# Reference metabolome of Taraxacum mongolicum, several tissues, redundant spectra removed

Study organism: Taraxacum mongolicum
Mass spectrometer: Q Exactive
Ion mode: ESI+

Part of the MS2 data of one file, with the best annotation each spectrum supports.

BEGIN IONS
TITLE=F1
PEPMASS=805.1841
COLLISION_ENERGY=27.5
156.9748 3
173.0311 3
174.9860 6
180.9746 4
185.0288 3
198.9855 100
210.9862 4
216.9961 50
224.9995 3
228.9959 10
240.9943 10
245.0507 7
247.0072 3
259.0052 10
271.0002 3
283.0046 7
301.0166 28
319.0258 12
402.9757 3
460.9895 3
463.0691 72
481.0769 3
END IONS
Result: No confident match or formula.

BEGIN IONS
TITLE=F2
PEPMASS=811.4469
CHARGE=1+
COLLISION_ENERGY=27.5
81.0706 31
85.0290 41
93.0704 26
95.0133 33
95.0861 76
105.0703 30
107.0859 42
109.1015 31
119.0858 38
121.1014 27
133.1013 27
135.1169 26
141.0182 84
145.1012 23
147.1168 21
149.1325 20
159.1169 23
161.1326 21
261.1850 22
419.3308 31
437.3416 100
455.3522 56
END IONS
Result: [M+H]+ of C42H66O15: Spinasaponin B, CC1(C)CCC2(C(=O)O)CCC3(C)C(=CCC4C5(C)CCC(OC6OC(C(=O)O)C(O)C(OC7OC(CO)C(O)C(O)C7O)C6O)C(C)(CO)C5CCC43C)C2C1, or an isomer much like it. Class: Prenol lipids.
Annotated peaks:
455.3522: C30H47O3+
437.3416: C30H45O2+
419.3308: C30H43O+
261.1850: C17H25O2+
161.1326: C12H17+
159.1169: C12H15+
149.1325: C11H17+
147.1168: C11H15+
145.1012: C11H13+
141.0182: C6H5O4+
135.1169: C10H15+
133.1013: C10H13+
121.1014: C9H13+
119.0858: C9H11+
109.1015: C8H13+
107.0859: C8H11+
105.0703: C8H9+
95.0861: C7H11+
95.0133: C5H3O2+
93.0704: C7H9+
85.0290: C4H5O2+
81.0706: C6H9+

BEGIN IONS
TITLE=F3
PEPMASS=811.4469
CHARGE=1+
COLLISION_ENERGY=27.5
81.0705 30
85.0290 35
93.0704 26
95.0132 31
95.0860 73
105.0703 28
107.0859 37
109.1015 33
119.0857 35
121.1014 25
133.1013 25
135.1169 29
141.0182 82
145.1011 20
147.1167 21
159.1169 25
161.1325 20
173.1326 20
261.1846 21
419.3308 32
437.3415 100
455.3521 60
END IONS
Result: [M+H]+ of C42H66O15: Spinasaponin B, CC1(C)CCC2(C(=O)O)CCC3(C)C(=CCC4C5(C)CCC(OC6OC(C(=O)O)C(O)C(OC7OC(CO)C(O)C(O)C7O)C6O)C(C)(CO)C5CCC43C)C2C1, or an isomer much like it. Class: Prenol lipids.
Annotated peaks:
455.3521: C30H47O3+
437.3415: C30H45O2+
419.3308: C30H43O+
261.1846: C17H25O2+
173.1326: C13H17+
161.1325: C12H17+
159.1169: C12H15+
147.1167: C11H15+
145.1011: C11H13+
141.0182: C6H5O4+
135.1169: C10H15+
133.1013: C10H13+
121.1014: C9H13+
119.0857: C9H11+
109.1015: C8H13+
107.0859: C8H11+
105.0703: C8H9+
95.0860: C7H11+
95.0132: C5H3O2+
93.0704: C7H9+
85.0290: C4H5O2+
81.0705: C6H9+

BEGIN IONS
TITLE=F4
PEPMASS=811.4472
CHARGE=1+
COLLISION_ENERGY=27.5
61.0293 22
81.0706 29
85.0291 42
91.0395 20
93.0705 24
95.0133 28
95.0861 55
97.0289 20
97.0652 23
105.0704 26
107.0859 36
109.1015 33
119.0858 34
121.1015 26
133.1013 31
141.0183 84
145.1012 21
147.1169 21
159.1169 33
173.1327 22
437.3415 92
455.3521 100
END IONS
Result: [M+H]+ of C42H66O15: Spinasaponin B, CC1(C)CCC2(C(=O)O)CCC3(C)C(=CCC4C5(C)CCC(OC6OC(C(=O)O)C(O)C(OC7OC(CO)C(O)C(O)C7O)C6O)C(C)(CO)C5CCC43C)C2C1, or an isomer much like it. Class: Prenol lipids.
Annotated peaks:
455.3521: C30H47O3+
437.3415: C30H45O2+
173.1327: C13H17+
159.1169: C12H15+
147.1169: C11H15+
145.1012: C11H13+
141.0183: C6H5O4+
133.1013: C10H13+
121.1015: C9H13+
119.0858: C9H11+
109.1015: C8H13+
107.0859: C8H11+
105.0704: C8H9+
97.0652: C6H9O+
97.0289: C5H5O2+
95.0861: C7H11+
95.0133: C5H3O2+
93.0705: C7H9+
91.0395: C3H7O3+
85.0291: C4H5O2+
81.0706: C6H9+
61.0293: C2H5O2+

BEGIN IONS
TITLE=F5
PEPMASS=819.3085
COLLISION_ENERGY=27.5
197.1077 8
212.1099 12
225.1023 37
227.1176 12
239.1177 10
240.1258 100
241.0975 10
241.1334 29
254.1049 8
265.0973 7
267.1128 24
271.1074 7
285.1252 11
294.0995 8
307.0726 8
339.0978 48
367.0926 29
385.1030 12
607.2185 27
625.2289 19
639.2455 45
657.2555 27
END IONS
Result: Unknown.

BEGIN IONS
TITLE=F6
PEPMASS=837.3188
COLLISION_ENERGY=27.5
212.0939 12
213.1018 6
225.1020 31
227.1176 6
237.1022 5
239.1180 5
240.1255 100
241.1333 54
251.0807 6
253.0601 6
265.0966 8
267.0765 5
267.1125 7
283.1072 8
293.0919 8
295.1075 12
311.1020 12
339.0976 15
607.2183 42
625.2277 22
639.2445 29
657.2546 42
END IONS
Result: Not annotated.

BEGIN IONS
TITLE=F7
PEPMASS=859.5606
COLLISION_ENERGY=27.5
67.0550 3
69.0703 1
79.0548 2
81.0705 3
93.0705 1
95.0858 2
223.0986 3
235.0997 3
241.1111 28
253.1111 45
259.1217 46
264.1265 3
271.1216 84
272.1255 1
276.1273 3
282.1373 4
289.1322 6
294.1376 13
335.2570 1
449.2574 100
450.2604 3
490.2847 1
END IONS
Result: Unassigned.

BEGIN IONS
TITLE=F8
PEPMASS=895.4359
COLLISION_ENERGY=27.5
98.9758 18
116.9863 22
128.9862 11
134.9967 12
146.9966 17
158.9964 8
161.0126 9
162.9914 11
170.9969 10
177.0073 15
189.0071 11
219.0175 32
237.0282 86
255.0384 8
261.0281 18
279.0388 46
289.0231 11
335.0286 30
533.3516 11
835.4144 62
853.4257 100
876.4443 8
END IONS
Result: Unassigned.

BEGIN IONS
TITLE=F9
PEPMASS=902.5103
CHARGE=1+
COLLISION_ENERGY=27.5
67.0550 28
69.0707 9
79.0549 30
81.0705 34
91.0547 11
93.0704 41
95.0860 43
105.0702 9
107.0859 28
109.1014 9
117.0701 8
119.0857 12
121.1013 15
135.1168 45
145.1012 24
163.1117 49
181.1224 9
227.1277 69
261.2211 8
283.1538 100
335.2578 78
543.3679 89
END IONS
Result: Ion C45H76NO17+, likely [M+NH4]+ of C45H72O17; structure open.
Annotated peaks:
543.3679: C33H51O6+
335.2578: C21H35O3+
283.1538: C15H23O5+
261.2211: C18H29O+
227.1277: C12H19O4+
181.1224: C11H17O2+
163.1117: C11H15O+
145.1012: C11H13+
135.1168: C10H15+
121.1013: C9H13+
119.0857: C9H11+
117.0701: C9H9+
109.1014: C8H13+
107.0859: C8H11+
105.0702: C8H9+
95.0860: C7H11+
93.0704: C7H9+
91.0547: C7H7+
81.0705: C6H9+
79.0549: C6H7+
69.0707: C5H9+
67.0550: C5H7+

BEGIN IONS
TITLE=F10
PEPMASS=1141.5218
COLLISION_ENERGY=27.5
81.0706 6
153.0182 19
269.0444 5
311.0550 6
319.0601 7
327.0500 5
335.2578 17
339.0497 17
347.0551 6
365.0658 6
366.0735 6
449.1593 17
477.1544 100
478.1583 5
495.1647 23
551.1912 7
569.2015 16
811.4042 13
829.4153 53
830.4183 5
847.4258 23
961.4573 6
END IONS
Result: No confident match or formula.

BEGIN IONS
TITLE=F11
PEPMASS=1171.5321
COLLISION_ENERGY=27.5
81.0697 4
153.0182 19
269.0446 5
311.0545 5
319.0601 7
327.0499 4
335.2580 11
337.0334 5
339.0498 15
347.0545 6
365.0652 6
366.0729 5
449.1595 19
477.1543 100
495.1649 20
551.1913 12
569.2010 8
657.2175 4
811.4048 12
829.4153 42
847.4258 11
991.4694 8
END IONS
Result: Unassigned.

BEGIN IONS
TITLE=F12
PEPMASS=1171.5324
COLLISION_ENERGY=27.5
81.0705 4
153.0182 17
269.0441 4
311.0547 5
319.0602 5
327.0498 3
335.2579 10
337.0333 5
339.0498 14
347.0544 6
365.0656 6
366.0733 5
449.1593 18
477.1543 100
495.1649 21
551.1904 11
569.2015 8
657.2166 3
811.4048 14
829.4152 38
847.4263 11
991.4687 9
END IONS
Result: No confident match or formula.
